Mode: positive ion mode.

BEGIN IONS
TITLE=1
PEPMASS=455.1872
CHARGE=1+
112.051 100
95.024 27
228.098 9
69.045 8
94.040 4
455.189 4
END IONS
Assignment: Ion formula C18H27N6O8+; adduct and structure open. Estimated probability 1.00. Retention time: 8.7 min. Energy setting: 53.
Possible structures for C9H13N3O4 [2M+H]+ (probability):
- Deoxycytidine, N=c1ccn(C2CC(O)C(CO)O2)c(O)n1: 0.30
- CC1OC(n2ccc(N)nc2=O)C(O)C1O: 0.24
- CC1OC(n2ccc(N)nc2=O)OC1CO: 0.04
- Pentopyranine-C, N=c1ccn(C2OCC(O)CC2O)c(O)n1: 0.03
- something else: 0.39
Fragment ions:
- 69.045: C3H5N2+
- 94.040: C4H4N3+
- 95.024: C4H3N2O+
- 112.051: C4H6N3O+
- 228.098: C9H14N3O4+
- 455.189: C18H27N6O8+ precursor

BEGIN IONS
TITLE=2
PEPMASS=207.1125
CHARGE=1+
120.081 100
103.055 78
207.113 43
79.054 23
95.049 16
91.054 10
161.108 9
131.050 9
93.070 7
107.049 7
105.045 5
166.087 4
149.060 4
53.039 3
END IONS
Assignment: C11H15N2O2+; most likely C11H14N2O2 as [M+H]+. No structure assigned. Class: Carboxylic acids and derivatives. Estimated probability 1.00. Retention time: 8.1 min. Energy setting: 53.
Possible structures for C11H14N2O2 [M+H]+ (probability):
- CC(N)=NC(Cc1ccccc1)C(=O)O (in silico): 0.17
- something else: 0.83
Fragment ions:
- 79.054: C6H7+
- 91.054: C7H7+
- 93.070: C7H9+
- 95.049: C6H7O+
- 103.055: C8H7+
- 105.045: C6H5N2+
- 107.049: C7H7O+
- 120.081: C8H10N+ loss of C3H5NO2
- 131.050: C9H7O+ loss of C2H8N2O
- 161.108: C10H13N2+ loss of CH2O2
- 166.087: C9H12NO2+ loss of C2H3N
- 207.113: C11H15N2O2+ precursor

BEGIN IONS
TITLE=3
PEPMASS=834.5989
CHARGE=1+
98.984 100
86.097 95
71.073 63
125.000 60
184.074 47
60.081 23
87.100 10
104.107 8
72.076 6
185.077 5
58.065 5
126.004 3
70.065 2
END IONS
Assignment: [M+H]+ of PC 40:6, C48H84NO8P. Estimated probability 0.95. Retention time: 8.2 min. Energy setting: 53.
Fragment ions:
- 58.065: C3H8N+
- 60.081: C3H10N+
- 86.097: C5H12N+
- 98.984: H4O4P+
- 104.107: C5H14NO+
- 125.000: C2H6O4P+
- 184.074: C5H15NO4P+

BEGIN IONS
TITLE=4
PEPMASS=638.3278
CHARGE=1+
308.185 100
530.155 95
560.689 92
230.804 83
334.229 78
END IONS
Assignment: No confident match or formula. Retention time: 8.0 min. Energy setting: 53.

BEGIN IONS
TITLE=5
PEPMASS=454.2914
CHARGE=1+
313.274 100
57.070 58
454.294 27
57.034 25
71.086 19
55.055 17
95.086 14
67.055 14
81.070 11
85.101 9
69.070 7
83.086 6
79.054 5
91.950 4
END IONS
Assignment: Level 3: LPE 16:0 | C21H44NO7P | [M+H]+. Retention time: 7.9 min. Energy setting: 53.
Fragment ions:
- 55.055: C4H7+
- 57.034: C3H5O+
- 57.070: C4H9+
- 67.055: C5H7+
- 69.070: C5H9+
- 71.086: C5H11+
- 79.054: C6H7+
- 81.070: C6H9+
- 83.086: C6H11+
- 85.101: C6H13+
- 95.086: C7H11+
- 313.274: C19H37O3+
- 454.294: C21H45NO7P+ precursor

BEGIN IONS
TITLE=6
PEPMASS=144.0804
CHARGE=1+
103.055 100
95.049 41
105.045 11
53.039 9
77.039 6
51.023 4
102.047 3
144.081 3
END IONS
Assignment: Ion formula C10H10N+; adduct and structure open. Estimated probability 1.00. Retention time: 8.4 min. Energy setting: 53.
Fragment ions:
- 51.023: C4H3+ loss of C6H7N
- 53.039: C4H5+ loss of C6H5N
- 77.039: C6H5+ loss of C4H5N
- 103.055: C8H7+ loss of C2H3N
- 144.081: C10H10N+ precursor

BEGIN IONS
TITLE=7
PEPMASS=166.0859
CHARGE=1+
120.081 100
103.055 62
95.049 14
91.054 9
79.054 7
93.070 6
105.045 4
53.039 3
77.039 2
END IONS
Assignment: Neutral formula C9H11NO2 ([M+H]+); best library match Phenylalanine, SMILES NC(Cc1ccccc1)C(=O)O. (Organic acids and derivatives / Carboxylic acids and derivatives). Retention time: 8.4 min. Energy setting: 53.
Fragment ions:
- 53.039: C4H5+
- 79.054: C6H7+ (*c1ccccc1)
- 91.054: C7H7+ benzyl/tropylium
- 93.070: C7H9+ (*Cc1ccccc1)
- 95.049: C6H7O+ loss of C3H5NO
- 103.055: C8H7+ loss of CH5NO2
- 120.081: C8H10N+ phenylalanine immonium

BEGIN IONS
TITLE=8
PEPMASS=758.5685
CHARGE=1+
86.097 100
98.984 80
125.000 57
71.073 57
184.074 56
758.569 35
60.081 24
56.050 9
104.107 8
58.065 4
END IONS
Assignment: Fragments are those of a phosphatidylcholine. Mass fits PC 34:2, C42H80NO8P, as [M+H]+. Retention time: 8.3 min. Energy setting: 53.
Fragment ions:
- 56.050: C3H6N+
- 58.065: C3H8N+
- 60.081: C3H10N+
- 86.097: C5H12N+
- 98.984: H4O4P+
- 104.107: C5H14NO+
- 125.000: C2H6O4P+
- 184.074: C5H15NO4P+
- 758.569: C42H81NO8P+ precursor

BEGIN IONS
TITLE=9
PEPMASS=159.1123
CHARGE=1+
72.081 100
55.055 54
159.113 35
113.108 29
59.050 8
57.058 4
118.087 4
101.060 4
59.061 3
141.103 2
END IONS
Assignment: C7H15N2O2+; most likely C7H14N2O2 as [M+H]+. No structure assigned. Estimated probability 0.99. Retention time: 8.6 min. Energy setting: 53.
Possible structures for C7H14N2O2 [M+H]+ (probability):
- C=C(N)NC(C(=O)O)C(C)C (in silico): 0.22
- something else: 0.78
Fragment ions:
- 55.055: C4H7+
- 59.050: C3H7O+
- 72.081: C4H10N+ loss of C3H5NO2
- 113.108: C6H13N2+ loss of CH2O2
- 159.113: C7H15N2O2+ precursor

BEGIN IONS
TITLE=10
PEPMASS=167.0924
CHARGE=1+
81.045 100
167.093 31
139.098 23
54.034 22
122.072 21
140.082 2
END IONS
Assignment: Ion formula C7H11N4O+; adduct and structure open. Class: Diazines. Estimated probability 0.99. Retention time: 8.1 min. Energy setting: 53.
Fragment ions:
- 54.034: C3H4N+
- 81.045: C4H5N2+ loss of C3H6N2O
- 122.072: C6H8N3+ loss of CH3NO
- 139.098: C6H11N4+ loss of CO
- 167.093: C7H11N4O+ precursor

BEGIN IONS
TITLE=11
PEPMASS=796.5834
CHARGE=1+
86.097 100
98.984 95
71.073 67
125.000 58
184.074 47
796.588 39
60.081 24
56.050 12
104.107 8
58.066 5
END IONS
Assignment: Best ion formula, uncertain: C45H83NO8P+. Retention time: 8.3 min. Energy setting: 53.
Fragment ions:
- 56.050: C3H6N+
- 58.066: C3H8N+
- 60.081: C3H10N+
- 86.097: C5H12N+
- 98.984: H4O4P+
- 104.107: C5H14NO+
- 125.000: C2H6O4P+
- 184.074: C5H15NO4P+
- 796.588: C45H83NO8P+ precursor

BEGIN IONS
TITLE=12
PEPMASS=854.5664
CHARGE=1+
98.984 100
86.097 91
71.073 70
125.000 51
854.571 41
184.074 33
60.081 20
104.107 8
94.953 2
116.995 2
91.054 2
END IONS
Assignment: [M+H]+ of PC 42:10, C50H80NO8P. Estimated probability 0.94. Retention time: 8.2 min. Energy setting: 53.
Fragment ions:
- 60.081: C3H10N+
- 86.097: C5H12N+
- 98.984: H4O4P+
- 104.107: C5H14NO+
- 125.000: C2H6O4P+
- 184.074: C5H15NO4P+
- 854.571: C50H81NO8P+ precursor

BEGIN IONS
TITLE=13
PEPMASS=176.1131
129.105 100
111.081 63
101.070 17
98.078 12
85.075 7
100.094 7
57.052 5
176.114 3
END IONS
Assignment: No confident match or formula. Retention time: 8.4 min. Energy setting: 53.

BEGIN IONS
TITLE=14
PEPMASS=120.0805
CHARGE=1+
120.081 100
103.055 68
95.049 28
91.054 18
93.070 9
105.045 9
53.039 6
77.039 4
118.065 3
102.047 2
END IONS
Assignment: Ion formula C8H10N+; adduct and structure open. Possibly formed in the source. Estimated probability 1.00. Retention time: 8.4 min. Energy setting: 53.
Fragment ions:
- 53.039: C4H5+ loss of C4H5N
- 77.039: C6H5+ loss of C2H5N
- 91.054: C7H7+ loss of CH3N
- 93.070: C7H9+ loss of HCN
- 103.055: C8H7+ loss of NH3
- 120.081: C8H10N+ precursor

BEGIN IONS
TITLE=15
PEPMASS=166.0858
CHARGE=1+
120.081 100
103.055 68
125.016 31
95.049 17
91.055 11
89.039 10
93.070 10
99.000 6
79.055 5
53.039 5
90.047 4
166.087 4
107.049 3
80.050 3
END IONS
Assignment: [M+H]+, C9H11NO2, NC(Cc1ccccc1)C(=O)O, Phenylalanine [level 2]. Retention time: 8.8 min. Energy setting: 53.
Fragment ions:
- 53.039: C4H5+
- 79.055: C6H7+ (*c1ccccc1)
- 91.055: C7H7+ benzyl/tropylium
- 93.070: C7H9+ (*Cc1ccccc1)
- 95.049: C6H7O+ loss of C3H5NO
- 103.055: C8H7+ loss of CH5NO2
- 107.049: C7H7O+ loss of C2H5NO
- 120.081: C8H10N+ phenylalanine immonium
- 166.087: C9H12NO2+ precursor

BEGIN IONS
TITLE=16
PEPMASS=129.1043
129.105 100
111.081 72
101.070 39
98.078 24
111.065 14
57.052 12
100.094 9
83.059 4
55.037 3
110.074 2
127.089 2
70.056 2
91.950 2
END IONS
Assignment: No annotation. Retention time: 8.4 min. Energy setting: 53.

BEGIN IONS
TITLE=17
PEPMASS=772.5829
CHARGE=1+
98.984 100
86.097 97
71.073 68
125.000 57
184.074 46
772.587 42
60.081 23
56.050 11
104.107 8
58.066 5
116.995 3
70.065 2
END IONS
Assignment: C43H83NO8P+; most likely C43H82NO8P as [M+H]+. No structure assigned. Estimated probability 0.97. Retention time: 8.4 min. Energy setting: 53.
Fragment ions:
- 56.050: C3H6N+
- 58.066: C3H8N+
- 60.081: C3H10N+
- 86.097: C5H12N+
- 98.984: H4O4P+
- 104.107: C5H14NO+
- 125.000: C2H6O4P+
- 184.074: C5H15NO4P+
- 772.587: C43H83NO8P+ precursor

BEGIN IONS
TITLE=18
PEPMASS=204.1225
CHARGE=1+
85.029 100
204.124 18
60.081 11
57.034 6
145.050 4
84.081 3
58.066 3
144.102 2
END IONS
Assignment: Level 2: Acetylcarnitine | C9H17NO4 | [M+H]+ | CC(=O)OC(CC(=O)[O-])C[N+](C)(C)C. Retention time: 8.5 min. Energy setting: 53.
Fragment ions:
- 57.034: C3H5O+
- 58.066: C3H8N+ dimethyliminium
- 60.081: C3H10N+ protonated trimethylamine
- 84.081: C5H10N+
- 85.029: C4H5O2+ acylcarnitine marker
- 144.102: C7H14NO2+ loss of C2H4O2
- 204.124: C9H18NO4+ precursor

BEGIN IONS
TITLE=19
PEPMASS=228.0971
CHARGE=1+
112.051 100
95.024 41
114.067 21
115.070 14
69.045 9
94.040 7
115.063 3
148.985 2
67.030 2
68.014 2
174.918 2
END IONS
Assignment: Deoxycytidine, C9H13N3O4, [M+H]+, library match (level 2). SMILES N=c1ccn(C2CC(O)C(CO)O2)c(O)n1. Retention time: 8.7 min. Energy setting: 53.
Fragment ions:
- 67.030: C3H3N2+
- 68.014: C3H2NO+
- 69.045: C3H5N2+
- 94.040: C4H4N3+
- 95.024: C4H3N2O+
- 112.051: C4H6N3O+ (*n1ccc(=N)nc1O)

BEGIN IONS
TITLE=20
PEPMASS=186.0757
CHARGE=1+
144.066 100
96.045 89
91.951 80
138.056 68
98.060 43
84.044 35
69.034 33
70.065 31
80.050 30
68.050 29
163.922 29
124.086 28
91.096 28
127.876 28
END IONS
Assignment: Ion formula C8H12NO4+; adduct and structure open. Estimated probability 0.99. Retention time: 7.8 min. Energy setting: 53.
Possible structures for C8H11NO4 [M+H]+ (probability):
- O=C1CC2OC(=CCO)C(CO)N12: 0.10
- something else: 0.90
Fragment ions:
- 68.050: C4H6N+
- 69.034: C4H5O+
- 70.065: C4H8N+
- 80.050: C5H6N+
- 84.044: C4H6NO+
- 96.045: C5H6NO+ loss of C3H6O3
- 98.060: C5H8NO+ loss of C3H4O3
- 138.056: C7H8NO2+ loss of CH4O2
- 144.066: C6H10NO3+ loss of C2H2O

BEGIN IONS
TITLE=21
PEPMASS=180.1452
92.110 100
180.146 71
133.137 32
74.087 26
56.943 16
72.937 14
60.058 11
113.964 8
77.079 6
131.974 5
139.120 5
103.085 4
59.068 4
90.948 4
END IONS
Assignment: Unknown. Retention time: 8.1 min. Energy setting: 53.

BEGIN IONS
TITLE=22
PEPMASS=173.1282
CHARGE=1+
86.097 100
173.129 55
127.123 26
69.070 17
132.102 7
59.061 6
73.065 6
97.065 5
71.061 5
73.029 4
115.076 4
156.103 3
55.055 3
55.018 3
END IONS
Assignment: C8H17N2O2+; most likely C8H16N2O2 as [M+H]+. No structure assigned. Class: Carboxylic acids and derivatives. Estimated probability 0.99. Retention time: 8.1 min. Energy setting: 53.
Possible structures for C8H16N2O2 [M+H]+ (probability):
- CC(N)=NC(CC(C)C)C(=O)O (in silico): 0.13
- something else: 0.87
Fragment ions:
- 59.061: C2H7N2+
- 69.070: C5H9+
- 71.061: C3H7N2+
- 73.065: C4H9O+
- 86.097: C5H12N+ loss of C3H5NO2
- 97.065: C6H9O+ loss of C2H8N2O
- 127.123: C7H15N2+ loss of CH2O2
- 132.102: C6H14NO2+ loss of C2H3N
- 173.129: C8H17N2O2+ precursor

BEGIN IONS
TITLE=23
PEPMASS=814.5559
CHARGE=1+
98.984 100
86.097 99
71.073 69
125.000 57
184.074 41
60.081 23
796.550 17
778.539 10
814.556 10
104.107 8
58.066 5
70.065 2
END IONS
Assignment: [M+H]+ of PC 36:4;O2, C44H80NO10P. Estimated probability 0.92. Retention time: 8.6 min. Energy setting: 53.
Fragment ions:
- 58.066: C3H8N+
- 60.081: C3H10N+
- 86.097: C5H12N+
- 98.984: H4O4P+
- 104.107: C5H14NO+
- 125.000: C2H6O4P+
- 184.074: C5H15NO4P+
- 778.539: C44H77NO8P+ loss of 2 H2O
- 796.550: C44H79NO9P+ loss of H2O
- 814.556: C44H81NO10P+ precursor

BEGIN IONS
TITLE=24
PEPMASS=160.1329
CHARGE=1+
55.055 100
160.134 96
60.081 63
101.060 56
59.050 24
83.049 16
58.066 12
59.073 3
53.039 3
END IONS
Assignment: Ion formula C8H18NO2+; adduct and structure open. Estimated probability 1.00. Retention time: 8.1 min. Energy setting: 53.
Fragment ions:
- 55.055: C4H7+
- 58.066: C3H8N+
- 59.050: C3H7O+
- 60.081: C3H10N+
- 83.049: C5H7O+ loss of C3H11NO
- 101.060: C5H9O2+ loss of C3H9N
- 160.134: C8H18NO2+ precursor

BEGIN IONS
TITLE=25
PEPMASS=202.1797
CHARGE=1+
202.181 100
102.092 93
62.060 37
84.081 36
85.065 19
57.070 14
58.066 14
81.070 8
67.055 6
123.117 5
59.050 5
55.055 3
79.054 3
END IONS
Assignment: [M+H]+, C11H23NO2, CC1(C)CC(O)CC(C)(C)N1CCO, 4-Hydroxy-1-(2-hydroxyethyl)-2,2,6,6-tetramethylpiperidine [level 2]. Retention time: 8.1 min. Energy setting: 53.
Fragment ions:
- 55.055: C4H7+
- 57.070: C4H9+
- 58.066: C3H8N+
- 59.050: C3H7O+
- 62.060: C2H8NO+
- 67.055: C5H7+
- 81.070: C6H9+
- 84.081: C5H10N+ tetrahydropyridinium (piperidine type)
- 85.065: C5H9O+
- 102.092: C5H12NO+
- 123.117: C9H15+ loss of C2H9NO2
- 202.181: C11H24NO2+ precursor

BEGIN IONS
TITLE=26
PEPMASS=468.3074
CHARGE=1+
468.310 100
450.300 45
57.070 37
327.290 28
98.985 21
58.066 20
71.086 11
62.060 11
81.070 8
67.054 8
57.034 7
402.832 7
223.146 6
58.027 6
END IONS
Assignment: [M+H]+ of LPE 17:0, C22H46NO7P (rule-based lipid annotation). Retention time: 8.1 min. Energy setting: 53.
Fragment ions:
- 57.034: C3H5O+
- 57.070: C4H9+
- 58.066: C3H8N+
- 62.060: C2H8NO+
- 67.054: C5H7+
- 71.086: C5H11+
- 81.070: C6H9+
- 98.985: H4O4P+
- 223.146: C10H24O3P+
- 327.290: C20H39O3+
- 450.300: C22H45NO6P+ loss of H2O
- 468.310: C22H47NO7P+ precursor

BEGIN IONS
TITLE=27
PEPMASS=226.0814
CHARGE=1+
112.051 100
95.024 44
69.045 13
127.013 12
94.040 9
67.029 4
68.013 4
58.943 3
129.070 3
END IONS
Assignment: Ion formula C9H12N3O4+; adduct and structure open. Estimated probability 1.00. Retention time: 7.8 min. Energy setting: 53.
Possible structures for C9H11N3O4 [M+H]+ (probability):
- 3'-deoxy-3',4'-didehydro-cytidine, Nc1ccn(C2OC(CO)=CC2O)c(=O)n1: 0.16
- Ancitabine, N=c1ccn2c(n1)OC1C(O)C(CO)OC12: 0.15
- Nc1ccn(C2CC(O)C(C=O)O2)c(=O)n1: 0.11
- something else: 0.58
Fragment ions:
- 67.029: C3H3N2+
- 68.013: C3H2NO+
- 69.045: C3H5N2+
- 94.040: C4H4N3+
- 95.024: C4H3N2O+
- 112.051: C4H6N3O+

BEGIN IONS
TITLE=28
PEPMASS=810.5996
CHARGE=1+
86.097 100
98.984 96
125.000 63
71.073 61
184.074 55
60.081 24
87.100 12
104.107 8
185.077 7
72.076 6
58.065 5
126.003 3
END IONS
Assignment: Fragments are those of a phosphatidylcholine. Mass fits PC 38:4, C46H84NO8P, as [M+H]+. Retention time: 8.2 min. Energy setting: 53.
Fragment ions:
- 58.065: C3H8N+
- 60.081: C3H10N+
- 86.097: C5H12N+
- 98.984: H4O4P+
- 104.107: C5H14NO+
- 125.000: C2H6O4P+
- 184.074: C5H15NO4P+

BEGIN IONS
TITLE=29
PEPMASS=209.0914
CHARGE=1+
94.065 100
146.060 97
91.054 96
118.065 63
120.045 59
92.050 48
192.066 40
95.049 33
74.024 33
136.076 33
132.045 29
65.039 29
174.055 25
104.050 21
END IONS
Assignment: [M+H]+, C10H12N2O3, Nc1ccccc1C(=O)CC(N)C(=O)O, Kynurenine [level 2]. Retention time: 8.6 min. Energy setting: 53.
Fragment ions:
- 65.039: C5H5+
- 74.024: C2H4NO2+
- 91.054: C7H7+
- 92.050: C6H6N+ (*c1ccccc1N)
- 94.065: C6H8N+ (*c1ccccc1N)
- 95.049: C6H7O+
- 104.050: C7H6N+
- 118.065: C8H8N+ loss of C2H5NO3
- 120.045: C7H6NO+ (*C(=O)c1ccccc1N)
- 132.045: C8H6NO+ loss of C2H7NO2
- 136.076: C8H10NO+ (*CC(=O)c1ccccc1N)
- 146.060: C9H8NO+ loss of CH5NO2
- 174.055: C10H8NO2+ loss of H2O + NH3
- 192.066: C10H10NO3+ loss of NH3

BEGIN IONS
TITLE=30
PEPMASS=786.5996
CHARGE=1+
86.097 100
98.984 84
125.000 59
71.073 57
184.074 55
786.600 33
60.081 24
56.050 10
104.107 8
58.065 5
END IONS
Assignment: [M+H]+ of PC 36:2, C44H84NO8P (rule-based lipid annotation). Retention time: 8.3 min. Energy setting: 53.
Fragment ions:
- 56.050: C3H6N+
- 58.065: C3H8N+
- 60.081: C3H10N+
- 86.097: C5H12N+
- 98.984: H4O4P+
- 104.107: C5H14NO+
- 125.000: C2H6O4P+
- 184.074: C5H15NO4P+
- 786.600: C44H85NO8P+ precursor

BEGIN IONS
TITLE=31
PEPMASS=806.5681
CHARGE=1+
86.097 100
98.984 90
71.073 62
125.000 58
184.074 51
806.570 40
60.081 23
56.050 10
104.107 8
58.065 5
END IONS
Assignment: [M+H]+ of PC 38:6, C46H80NO8P (rule-based lipid annotation). Sum composition; the individual chains are not resolved. Retention time: 8.2 min. Energy setting: 53.
Fragment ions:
- 56.050: C3H6N+
- 58.065: C3H8N+
- 60.081: C3H10N+
- 86.097: C5H12N+
- 98.984: H4O4P+
- 104.107: C5H14NO+
- 125.000: C2H6O4P+
- 184.074: C5H15NO4P+
- 806.570: C46H81NO8P+ precursor

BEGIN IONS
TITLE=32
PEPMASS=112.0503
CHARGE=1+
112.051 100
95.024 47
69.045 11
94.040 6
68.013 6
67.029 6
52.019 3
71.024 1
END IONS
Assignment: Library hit: Cytosine; C4H5N3O; [M+H]+; Nc1ccnc(=O)[nH]1. (Organoheterocyclic compounds / Diazines). Retention time: 8.7 min. Energy setting: 53.
Fragment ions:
- 52.019: C3H2N+ loss of CH4N2O
- 67.029: C3H3N2+ loss of CH3NO
- 68.013: C3H2NO+ loss of CH4N2
- 69.045: C3H5N2+ loss of HNCO
- 71.024: C2H3N2O+ loss of C2H3N
- 94.040: C4H4N3+ loss of H2O
- 95.024: C4H3N2O+ loss of NH3
- 112.051: C4H6N3O+ precursor

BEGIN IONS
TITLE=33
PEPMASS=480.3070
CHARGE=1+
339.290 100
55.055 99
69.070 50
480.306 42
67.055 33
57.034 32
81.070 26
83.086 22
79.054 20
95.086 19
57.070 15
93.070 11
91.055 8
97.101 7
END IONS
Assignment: [M+H]+ of LPE 18:1, C23H46NO7P (rule-based lipid annotation). Retention time: 7.9 min. Energy setting: 53.
Fragment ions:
- 55.055: C4H7+
- 57.034: C3H5O+
- 57.070: C4H9+
- 67.055: C5H7+
- 69.070: C5H9+
- 79.054: C6H7+
- 81.070: C6H9+
- 83.086: C6H11+
- 91.055: C7H7+
- 93.070: C7H9+
- 95.086: C7H11+
- 97.101: C7H13+
- 339.290: C21H39O3+
- 480.306: C23H47NO7P+ precursor

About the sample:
Organism: Rattus norvegicus
MS platform: Thermo Q Exactive Orbitrap
Sample metadata: health: chronic social isolation (depression model); treatment: vehicle (saline); material: serum; time: 3 weeks treatment; group: Chronic social isolation; chromatography: HILIC; SeQuant ZIC-HILIC (150 x 2.1mm,5um)
Title: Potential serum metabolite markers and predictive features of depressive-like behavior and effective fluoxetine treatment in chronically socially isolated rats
